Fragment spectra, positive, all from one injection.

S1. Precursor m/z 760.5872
>40%	184.074 [C5H15NO4P+]
10-40%	757.518, 758.018, 758.524
<10%	86.097 [C5H12N+], 146.980, 185.078, 337.103, 365.134, 617.515, 618.511, 757.018, 757.450, 759.024, 760.589 [C42H83NO8P+ (precursor)]
-> Lipid PC 34:1 (C42H82NO8P, [M+H]+); chains and positions are not fixed. Observed at 9.5 min.

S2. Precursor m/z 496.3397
>40%	184.074 [C5H15NO4P+]
10-40%	104.108 [C5H14NO+], 496.340 [C24H51NO7P+ (precursor)]
<10%	86.097 [C5H12N+], 105.112, 124.999 [C2H6O4P+], 185.077, 258.109, 313.276 [C19H37O3+], 314.279, 478.335, 479.336
-> Lipid: LPC 16:0 (C24H50NO7P, [M+H]+). Observed at 6.5 min.

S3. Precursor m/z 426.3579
>40%	85.029 [C4H5O2+], 426.356 [C25H48NO4+ (precursor)]
10-40%	144.103 [C7H14NO2+]
<10%	149.062, 251.076, 324.329 [C21H42NO+], 367.281, 407.055
-> [M+H]+ of CAR 18:1, C25H47NO4 (rule-based lipid annotation). Observed at 7.4 min.

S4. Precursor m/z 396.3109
>40%	85.029 [C4H5O2+], 396.311 [C23H42NO4+ (precursor)]
10-40%	86.031, 144.103 [C7H14NO2+], 149.062 [C9H9O2+], 215.023
<10%	81.075, 109.104, 121.102 [C9H13+], 133.100 [C10H13+], 133.971, 175.148 [C13H19+], 197.013, 285.062, 379.309
-> Ion formula C23H42NO4+; adduct and structure open. Likely class: Fatty Acyls. Observed at 6.3 min.

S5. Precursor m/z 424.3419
>40%	85.029 [C4H5O2+], 337.204, 424.343 [C25H46NO4+ (precursor)]
10-40%	144.104 [C7H14NO2+], 319.190
<10%	86.034, 95.085 [C7H11+], 121.098, 137.136, 147.123, 152.996, 161.136, 180.989, 215.018, 338.203, 355.216, 365.269 [C22H37O4+ (loss of C3H9N)]
-> Lipid: CAR 18:2 (C25H45NO4, [M+H]+). Observed at 6.9 min.

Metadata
Species: Homo sapiens
Instrument: maXis
Preparation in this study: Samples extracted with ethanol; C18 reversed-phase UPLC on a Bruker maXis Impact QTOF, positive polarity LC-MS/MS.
Material: feces
Method: C18 RP-UPLC maXis Impact positive mode
Clinical group: healthy late preterm infant
